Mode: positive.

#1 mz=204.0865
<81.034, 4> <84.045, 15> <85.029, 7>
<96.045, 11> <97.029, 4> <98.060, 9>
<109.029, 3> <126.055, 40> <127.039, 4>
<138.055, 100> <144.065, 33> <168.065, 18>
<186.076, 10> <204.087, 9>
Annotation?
Ion formula C8H14NO5+; adduct and structure open. Class: Organooxygen compounds. (p = 1.00). Retention time: 8.7 min. CE 35.
Peak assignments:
84.045 C4H6NO+
85.029 C4H5O2+
96.045 C5H6NO+
97.029 C5H5O2+
98.060 C5H8NO+
126.055 C6H8NO2+ (C2H6O3 lost)
138.055 C7H8NO2+ (CH6O3 lost)
144.065 C6H10NO3+ (C2H4O2 lost)
168.065 C8H10NO3+ (2 H2O lost)
186.076 C8H12NO4+ (H2O lost)
204.087 precursor

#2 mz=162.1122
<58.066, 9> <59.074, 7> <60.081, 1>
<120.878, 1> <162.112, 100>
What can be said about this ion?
Ion formula C7H16NO3+; adduct and structure open. (p = 1.00). Retention time: 8.7 min. CE 35.
Peak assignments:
58.066 C3H8N+
60.081 C3H10N+
162.112 precursor

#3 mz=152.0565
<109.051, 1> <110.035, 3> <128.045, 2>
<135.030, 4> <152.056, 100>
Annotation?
Ion formula C5H6N5O+; adduct and structure open. Class: Imidazopyrimidines. (p = 1.00). Retention time: 8.8 min. CE 35.
Peak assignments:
109.051 C4H5N4+ (HNCO lost)
110.035 C4H4N3O+ (CH2N2 lost)
135.030 C5H3N4O+ (NH3 lost)
152.056 precursor

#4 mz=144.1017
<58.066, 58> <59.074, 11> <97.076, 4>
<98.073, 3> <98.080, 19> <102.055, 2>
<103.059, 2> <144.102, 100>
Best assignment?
Ion formula C7H14NO2+; adduct and structure open. (p = 1.00). Retention time: 8.9 min. CE 35.
Peak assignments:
58.066 C3H8N+ (C4H6O2 lost)
144.102 precursor
Candidates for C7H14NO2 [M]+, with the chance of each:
trimethyl-(2-oxooxolan-3-yl)azanium, C[N+](C)(C)C1CCOC1=O (15%)
4-(trimethylammonio)but-2-enoate, C[N+](C)(C)CC=CC(=O)O (7%)
not listed (78%)

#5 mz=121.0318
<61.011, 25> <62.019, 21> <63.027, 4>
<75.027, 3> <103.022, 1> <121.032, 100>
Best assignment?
Likely formula C4H8O2S ([M+H]+, ion C4H9O2S+). Class: Carboxylic acids and derivatives. (p = 0.96). Retention time: 9.0 min. CE 35.
Peak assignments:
61.011 C2H5S+ (C2H4O2 lost)
63.027 C2H7S+ (C2H2O2 lost)
75.027 C3H7S+ (CH2O2 lost)
121.032 precursor

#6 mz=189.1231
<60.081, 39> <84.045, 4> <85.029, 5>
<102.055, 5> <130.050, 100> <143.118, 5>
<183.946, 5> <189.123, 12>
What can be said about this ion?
Ion formula C8H17N2O3+; adduct and structure open. (p = 1.00). Retention time: 9.0 min. CE 35.
Peak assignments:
60.081 C3H10N+
85.029 C4H5O2+
102.055 C4H8NO2+ (C4H9NO lost)
130.050 C5H8NO3+ (C3H9N lost)
143.118 C7H15N2O+ (CH2O2 lost)
189.123 precursor
Candidates, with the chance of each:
DIBOA tetrahexose, C[N+](C)(C)C(CCC(N)=O)C(=O)[O-] as [M]+ (30%)
C[N+](C)(C)CC(CC(N)=O)C(=O)O as [M]+ (in silico) (4%)
not listed (66%)

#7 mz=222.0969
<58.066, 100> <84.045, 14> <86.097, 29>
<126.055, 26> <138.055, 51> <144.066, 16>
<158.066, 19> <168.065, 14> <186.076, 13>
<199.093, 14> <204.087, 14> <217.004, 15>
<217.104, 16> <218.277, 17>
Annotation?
Likely formula C8H15NO6 ([M+H]+, ion C8H16NO6+). Class: Organooxygen compounds. (p = 0.92). Retention time: 9.1 min. CE 35.
Peak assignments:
58.066 C3H8N+
84.045 C4H6NO+
86.097 C5H12N+
126.055 C6H8NO2+ (C2H8O4 lost)
138.055 C7H8NO2+ (CH8O4 lost)
144.066 C6H10NO3+ (C2H6O3 lost)
168.065 C8H10NO3+ (3 H2O lost)
186.076 C8H12NO4+ (2 H2O lost)
204.087 C8H14NO5+ (H2O lost)
Candidates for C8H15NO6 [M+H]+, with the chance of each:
N-acetylglucosamine, CC(=O)NC1C(O)OC(CO)C(O)C1O (10%)
N-Acetyl-D-Mannosamine, CC(=O)NC(C=O)C(O)C(O)C(O)CO (6%)
not listed (84%)

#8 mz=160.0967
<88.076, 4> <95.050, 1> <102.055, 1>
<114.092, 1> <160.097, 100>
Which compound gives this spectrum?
Ion formula C7H14NO3+; adduct and structure open. (p = 1.00). Retention time: 9.2 min. CE 35.
Peak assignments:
88.076 C4H10NO+ (C3H4O2 lost)
95.050 C6H7O+ (CH7NO2 lost)
102.055 C4H8NO2+ (C3H6O lost)
114.092 C6H12NO+ (CH2O2 lost)
160.097 precursor
Candidates, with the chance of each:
2-hydroxy-1-morpholin-4-ylpropan-1-one, CC(O)C(=O)N1CCOCC1 as [M+H]+ (6%)
4-hydroxy-1,1-dimethyl-3-pyrrolidin-1-iumcarboxylic acid, C[N+]1(C)CC(O)C(C(=O)O)C1 as [M]+ (4%)
not listed (90%)

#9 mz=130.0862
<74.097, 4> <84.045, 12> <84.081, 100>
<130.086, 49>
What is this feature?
C6H11NO2, seen as [M+H]+. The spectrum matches Pipecolic acid, O=C(O)C1CCCCN1 (MSI level 2). Belongs to Organic acids and derivatives > Carboxylic acids and derivatives. Retention time: 9.3 min. CE 35.
Peak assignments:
74.097 C4H12N+ (C2O2 lost)
84.045 C4H6NO+ (C2H6O lost)
84.081 C5H10N+ tetrahydropyridinium (piperidine type)
130.086 precursor

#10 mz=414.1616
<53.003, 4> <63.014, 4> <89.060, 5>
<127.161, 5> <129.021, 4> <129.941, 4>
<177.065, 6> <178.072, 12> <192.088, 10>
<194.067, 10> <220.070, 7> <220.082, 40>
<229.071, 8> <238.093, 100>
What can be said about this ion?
Likely formula C16H23N5O8 ([M+H]+, ion C16H24N5O8+). Class: Pteridines and derivatives. (p = 0.95). Retention time: 9.3 min. CE 35.
Peak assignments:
89.060 C4H9O2+
178.072 C7H8N5O+
220.082 C8H14NO6+
229.071 C10H13O6+

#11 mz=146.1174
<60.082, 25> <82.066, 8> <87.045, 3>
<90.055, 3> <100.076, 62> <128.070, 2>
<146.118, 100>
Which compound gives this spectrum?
Ion formula C7H16NO2+; adduct and structure open. (p = 1.00). Retention time: 9.5 min. CE 35.
Peak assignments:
60.082 C3H10N+ (C4H6O2 lost)
82.066 C5H8N+ (C2H8O2 lost)
87.045 C4H7O2+ (C3H9N lost)
90.055 C3H8NO2+ (C4H8 lost)
100.076 C5H10NO+ (C2H6O lost)
146.118 precursor
Candidates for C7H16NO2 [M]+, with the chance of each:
Acetylcholine, CC(=O)OCC[N+](C)(C)C (39%)
Deoxycarnitine, C[N+](C)(C)CCCC(=O)O (13%)
not listed (48%)

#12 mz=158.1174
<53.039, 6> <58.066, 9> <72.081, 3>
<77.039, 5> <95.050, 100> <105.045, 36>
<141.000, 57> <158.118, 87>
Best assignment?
Ion formula C8H16NO2+; adduct and structure open. (p = 0.98). Retention time: 9.5 min. CE 35.
Peak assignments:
53.039 C4H5+
58.066 C3H8N+
77.039 C6H5+ (C2H11NO2 lost)
95.050 C6H7O+ (C2H9NO lost)
158.118 precursor

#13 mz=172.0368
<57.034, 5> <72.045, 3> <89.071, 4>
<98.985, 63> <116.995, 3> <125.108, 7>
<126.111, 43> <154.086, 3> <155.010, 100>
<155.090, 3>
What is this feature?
Ion formula C3H11NO5P+; adduct and structure open. (p = 0.93). Retention time: 9.7 min. CE 35.
Peak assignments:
57.034 C3H5O+
98.985 H4O4P+ (C3H7NO lost)
155.010 C3H8O5P+ (NH3 lost)

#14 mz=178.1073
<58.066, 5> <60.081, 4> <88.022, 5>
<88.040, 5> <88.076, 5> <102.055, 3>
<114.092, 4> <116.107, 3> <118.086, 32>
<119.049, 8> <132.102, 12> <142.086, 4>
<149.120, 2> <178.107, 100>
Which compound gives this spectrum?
Likely formula C7H15NO4 ([M+H]+, ion C7H16NO4+). Class: Carboxylic acids and derivatives. (p = 0.96). Retention time: 9.7 min. CE 35.
Peak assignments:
58.066 C3H8N+
60.081 C3H10N+
88.040 C3H6NO2+ (C4H10O2 lost)
88.076 C4H10NO+ (C3H6O3 lost)
102.055 C4H8NO2+ (C3H8O2 lost)
114.092 C6H12NO+ (CH2O2 + H2O lost)
116.107 C6H14NO+ (CH2O3 lost)
118.086 C5H12NO2+ (C2H4O2 lost)
132.102 C6H14NO2+ (CH2O2 lost)
142.086 C7H12NO2+ (2 H2O lost)
178.107 precursor
Candidates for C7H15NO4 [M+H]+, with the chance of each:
CC(CO)NC(C(=O)O)C(C)O (8%)
CC(NC(C)(C)C(=O)O)C(O)O (7%)
2-[[(2S)-1,1-dihydroxypropan-2-yl]amino]butanoic acid, CCC(NC(C)C(O)O)C(=O)O (4%)
not listed (81%)

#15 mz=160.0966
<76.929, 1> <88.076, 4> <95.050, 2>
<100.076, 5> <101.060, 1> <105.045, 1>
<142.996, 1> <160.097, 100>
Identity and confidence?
Ion formula C7H14NO3+; adduct and structure open. (p = 1.00). Retention time: 10.0 min. CE 35.
Peak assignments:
88.076 C4H10NO+ (C3H4O2 lost)
95.050 C6H7O+ (CH7NO2 lost)
100.076 C5H10NO+ (C2H4O2 lost)
101.060 C5H9O2+ (C2H5NO lost)
160.097 precursor

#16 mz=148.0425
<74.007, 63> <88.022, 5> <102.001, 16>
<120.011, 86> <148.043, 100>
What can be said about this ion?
Ion formula C5H10NO2S+; adduct and structure open. Class: Carboxylic acids and derivatives. (p = 0.99). Retention time: 10.0 min. CE 35.
Peak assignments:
74.007 C2H4NS+ (C3H6O2 lost)
88.022 C3H6NS+ (C2H4O2 lost)
102.001 C3H4NOS+ (C2H6O lost)
120.011 C3H6NO2S+ (C2H4 lost)
148.043 precursor

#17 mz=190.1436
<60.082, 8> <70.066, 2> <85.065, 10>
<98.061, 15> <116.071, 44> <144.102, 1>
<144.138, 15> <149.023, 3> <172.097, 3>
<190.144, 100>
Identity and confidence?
Ion formula C9H20NO3+; adduct and structure open. (p = 1.00). Retention time: 10.1 min. CE 35.
Peak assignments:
60.082 C3H10N+
85.065 C5H9O+
98.061 C5H8NO+ (C4H12O2 lost)
116.071 C5H10NO2+ (C4H10O lost)
144.138 C8H18NO+ (CH2O2 lost)
190.144 precursor

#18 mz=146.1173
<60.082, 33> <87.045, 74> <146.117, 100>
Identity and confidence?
Ion formula C7H16NO2+; adduct and structure open. (p = 1.00). Retention time: 10.3 min. CE 35.
Peak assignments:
60.082 C3H10N+ (C4H6O2 lost)
87.045 C4H7O2+ (C3H9N lost)
146.117 precursor
Candidates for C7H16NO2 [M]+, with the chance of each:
Deoxycarnitine, C[N+](C)(C)CCCC(=O)O (41%)
Acetylcholine, CC(=O)OCC[N+](C)(C)C (32%)
not listed (27%)

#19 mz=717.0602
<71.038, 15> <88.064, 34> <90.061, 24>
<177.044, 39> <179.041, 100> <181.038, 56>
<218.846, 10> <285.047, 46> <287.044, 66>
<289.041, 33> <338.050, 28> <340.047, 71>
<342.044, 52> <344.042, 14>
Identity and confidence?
Unassigned. Retention time: 10.3 min. CE 35.

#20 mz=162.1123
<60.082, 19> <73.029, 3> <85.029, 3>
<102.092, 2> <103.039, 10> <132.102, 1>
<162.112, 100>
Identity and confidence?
Ion formula C7H16NO3+; adduct and structure open. Class: Organonitrogen compounds. (p = 1.00). Retention time: 10.3 min. CE 35.
Peak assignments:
60.082 C3H10N+
73.029 C3H5O2+ (C4H11NO lost)
85.029 C4H5O2+ (C3H11NO lost)
102.092 C5H12NO+ (C2H4O2 lost)
103.039 C4H7O3+ (C3H9N lost)
132.102 C6H14NO2+ (CH2O lost)
162.112 precursor

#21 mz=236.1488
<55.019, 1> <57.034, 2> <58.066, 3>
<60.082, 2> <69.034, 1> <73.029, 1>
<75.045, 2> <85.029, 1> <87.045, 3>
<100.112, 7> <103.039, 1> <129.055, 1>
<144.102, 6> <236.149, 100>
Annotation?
Ion formula C10H22NO5+; adduct and structure open. (p = 0.96). Retention time: 10.5 min. CE 35.
Peak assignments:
55.019 C3H3O+
57.034 C3H5O+
58.066 C3H8N+
60.082 C3H10N+
69.034 C4H5O+
73.029 C3H5O2+
75.045 C3H7O2+
85.029 C4H5O2+
87.045 C4H7O2+
100.112 C6H14N+
103.039 C4H7O3+
129.055 C6H9O3+
144.102 C7H14NO2+ (C3H8O3 lost)
236.149 precursor
Candidates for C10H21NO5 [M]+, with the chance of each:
C[N+](C)(C)C(CCOCC(O)CO)C(=O)[O-] (30%)
not listed (70%)

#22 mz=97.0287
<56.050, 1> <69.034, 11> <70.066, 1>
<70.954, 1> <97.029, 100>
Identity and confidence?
Ion formula C5H5O2+; adduct and structure open. (p = 0.98). Retention time: 10.5 min. CE 35.
Peak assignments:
69.034 C4H5O+ (CO lost)
97.029 precursor
Candidates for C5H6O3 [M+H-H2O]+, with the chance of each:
2-hydroxyethyl prop-2-ynoate, C#CC(=O)OCCO (46%)
2,3-dihydro-1,4-dioxepin-5-one, O=C1C=COCCO1 (8%)
ethenyl (E)-3-hydroxyprop-2-enoate, C=COC(=O)C=CO (6%)
3-methylidene-1,4-dioxan-2-one, C=C1OCCOC1=O (5%)
methoxymethyl prop-2-ynoate, C#CC(=O)OCOC (3%)
not listed (32%)

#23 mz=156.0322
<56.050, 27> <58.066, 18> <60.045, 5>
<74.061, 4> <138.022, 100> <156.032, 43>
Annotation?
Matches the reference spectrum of Cysteinolic acid. Formula C3H9NO4S, ion [M+H]+, structure NC(CO)CS(=O)(=O)O. Belongs to Organic acids and derivatives > Organic sulfonic acids and derivatives. Retention time: 10.6 min. CE 35.
Peak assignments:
56.050 C3H6N+ (H4O4S lost)
58.066 C3H8N+ (H2O4S lost)
60.045 C2H6NO+ (CH4O3S lost)
74.061 C3H8NO+ (H2O3S lost)
138.022 C3H8NO3S+ (H2O lost)
156.032 precursor

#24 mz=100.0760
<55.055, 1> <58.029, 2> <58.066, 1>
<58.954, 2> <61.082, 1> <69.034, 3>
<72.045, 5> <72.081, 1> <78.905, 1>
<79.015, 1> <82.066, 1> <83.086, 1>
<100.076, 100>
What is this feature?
Ion formula C5H10NO+; adduct and structure open. (p = 0.94). Retention time: 10.6 min. CE 35.
Peak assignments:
55.055 C4H7+ (CH3NO lost)
58.029 C2H4NO+ (C3H6 lost)
58.066 C3H8N+ (C2H2O lost)
69.034 C4H5O+ (CH5N lost)
72.045 C3H6NO+ (C2H4 lost)
72.081 C4H10N+ (CO lost)
82.066 C5H8N+ (H2O lost)
100.076 precursor

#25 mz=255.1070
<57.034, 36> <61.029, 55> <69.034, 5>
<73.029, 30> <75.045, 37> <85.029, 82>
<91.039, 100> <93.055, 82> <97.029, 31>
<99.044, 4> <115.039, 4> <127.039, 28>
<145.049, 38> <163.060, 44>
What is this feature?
Likely formula C9H18O8 ([M+H]+, ion C9H19O8+). Class: Glycerolipids. (p = 1.00). Retention time: 10.6 min. CE 35.
Peak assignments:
57.034 C3H5O+
61.029 C2H5O2+
69.034 C4H5O+
73.029 C3H5O2+
75.045 C3H7O2+
85.029 C4H5O2+
91.039 C3H7O3+
93.055 C3H9O3+
97.029 C5H5O2+
127.039 C6H7O3+
145.049 C6H9O4+
163.060 C6H11O5+ (C3H8O3 lost)
Candidates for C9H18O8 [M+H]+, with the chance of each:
OCC(O)COC1OC(CO)C(O)C(O)C1O (45%)
2-(alpha-galactosyl)glycerol, OCC(CO)OC1OC(CO)C(O)C(O)C1O (22%)
OCC(CO)OC1(O)COC(CO)C(O)C1O (5%)
not listed (28%)

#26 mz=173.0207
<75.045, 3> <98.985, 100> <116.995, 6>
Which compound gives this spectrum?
Likely formula C3H9O6P ([M+H]+, ion C3H10O6P+). (p = 0.97). Retention time: 10.7 min. CE 35.
Peak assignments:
98.985 H4O4P+ (C3H6O2 lost)
116.995 H6O5P+ (C3H4O lost)
Candidates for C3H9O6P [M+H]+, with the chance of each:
Glycerol 3-phosphate, O=P(O)(O)OCC(O)CO (26%)
Glycerol 2-phosphate, O=P(O)(O)OC(CO)CO (13%)
not listed (61%)

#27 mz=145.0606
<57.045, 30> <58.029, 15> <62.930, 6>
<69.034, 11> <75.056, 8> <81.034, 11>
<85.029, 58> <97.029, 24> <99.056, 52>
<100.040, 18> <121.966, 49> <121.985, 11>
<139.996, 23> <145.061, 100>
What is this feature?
Ion formula C5H9N2O3+; adduct and structure open. (p = 0.92). Retention time: 10.7 min. CE 35.
Peak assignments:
57.045 C2H5N2+ (C3H4O3 lost)
58.029 C2H4NO+ (C3H5NO2 lost)
69.034 C4H5O+ (CH4N2O2 lost)
75.056 C2H7N2O+ (C3H2O2 lost)
85.029 C4H5O2+ (CH4N2O lost)
99.056 C4H7N2O+ (CH2O2 lost)
100.040 C4H6NO2+ (CH3NO lost)
145.061 precursor

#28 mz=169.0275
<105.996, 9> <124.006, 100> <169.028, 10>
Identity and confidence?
Likely formula C3H8N2O4S ([M+H]+, ion C3H9N2O4S+). Class: Carboxylic acids and derivatives. (p = 0.96). Retention time: 11.0 min. CE 35.
Peak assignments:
105.996 C2H4NO2S+ (CH5NO2 lost)
124.006 C2H6NO3S+ (CH3NO lost)
169.028 precursor
Candidates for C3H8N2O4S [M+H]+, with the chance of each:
2-amino-2-carbamoylethane-1-sulfonic acid, NC(=O)C(N)CS(=O)(=O)O (43%)
not listed (57%)

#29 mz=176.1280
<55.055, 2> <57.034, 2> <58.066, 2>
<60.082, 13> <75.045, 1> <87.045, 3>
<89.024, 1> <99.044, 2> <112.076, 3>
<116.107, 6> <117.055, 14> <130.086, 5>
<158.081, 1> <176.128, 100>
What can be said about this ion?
Ion formula C8H18NO3+; adduct and structure open. (p = 1.00). Retention time: 11.0 min. CE 35.
Peak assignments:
55.055 C4H7+
57.034 C3H5O+
58.066 C3H8N+
60.082 C3H10N+
75.045 C3H7O2+
87.045 C4H7O2+ (C4H11NO lost)
89.024 C3H5O3+ (C5H13N lost)
99.044 C5H7O2+ (C3H11NO lost)
112.076 C6H10NO+ (C2H8O2 lost)
116.107 C6H14NO+ (C2H4O2 lost)
117.055 C5H9O3+ (C3H9N lost)
130.086 C6H12NO2+ (C2H6O lost)
176.128 precursor
Candidates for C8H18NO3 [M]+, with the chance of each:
(4-carboxy-3-hydroxybutyl)-trimethylazanium, C[N+](C)(C)CCC(O)CC(=O)O (30%)
not listed (70%)

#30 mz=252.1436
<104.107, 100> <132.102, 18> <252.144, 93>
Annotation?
Ion formula probably C10H22NO6+. (p = 0.80). Retention time: 11.1 min. CE 35.
Peak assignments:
104.107 C5H14NO+
132.102 C6H14NO2+
252.144 precursor

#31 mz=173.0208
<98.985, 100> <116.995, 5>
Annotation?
Likely formula C3H9O6P ([M+H]+, ion C3H10O6P+). (p = 0.97). Retention time: 11.2 min. CE 35.
Peak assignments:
98.985 H4O4P+ (C3H6O2 lost)
116.995 H6O5P+ (C3H4O lost)
Candidates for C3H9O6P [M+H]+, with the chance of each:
Glycerol 3-phosphate, O=P(O)(O)OCC(O)CO (26%)
Glycerol 2-phosphate, O=P(O)(O)OC(CO)CO (13%)
not listed (61%)

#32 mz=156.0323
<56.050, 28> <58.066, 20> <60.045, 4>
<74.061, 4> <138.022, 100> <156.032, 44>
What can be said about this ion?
Putatively Cysteinolic acid (C3H9NO4S, [M+H]+): NC(CO)CS(=O)(=O)O. (Organic acids and derivatives / Organic sulfonic acids and derivatives). Retention time: 11.2 min. CE 35.
Peak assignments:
56.050 C3H6N+ (H4O4S lost)
58.066 C3H8N+ (H2O4S lost)
60.045 C2H6NO+ (CH4O3S lost)
74.061 C3H8NO+ (H2O3S lost)
138.022 C3H8NO3S+ (H2O lost)
156.032 precursor

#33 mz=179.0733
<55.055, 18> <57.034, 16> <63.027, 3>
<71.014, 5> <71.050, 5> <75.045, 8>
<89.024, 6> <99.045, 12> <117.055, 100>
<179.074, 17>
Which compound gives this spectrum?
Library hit: C[S+](C)CCC(O)CC(=O)[O-]; C7H14O3S; [M+H]+. Belongs to Organic acids and derivatives / Hydroxy acids and derivatives. Retention time: 11.3 min. CE 35.
Peak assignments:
55.055 C4H7+
57.034 C3H5O+
63.027 C2H7S+
71.014 C3H3O2+
71.050 C4H7O+
75.045 C3H7O2+
89.024 C3H5O3+ (C4H10S lost)
99.045 C5H7O2+ (C2H8OS lost)
117.055 C5H9O3+ (C2H6S lost)
179.074 precursor

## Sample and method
Mass spectrometer: Q Exactive
Time: 96 hours
Method: HILIC positive mode DDA
Setting: Puget Sound seawater, 8 m depth, summer
Material: marine particulate matter on filter
Treatment: 13C7,15N-labelled homarine
Latitude and longitude as deposited: 48.15 N, 123.01 W
Dose: 90 nM
Title: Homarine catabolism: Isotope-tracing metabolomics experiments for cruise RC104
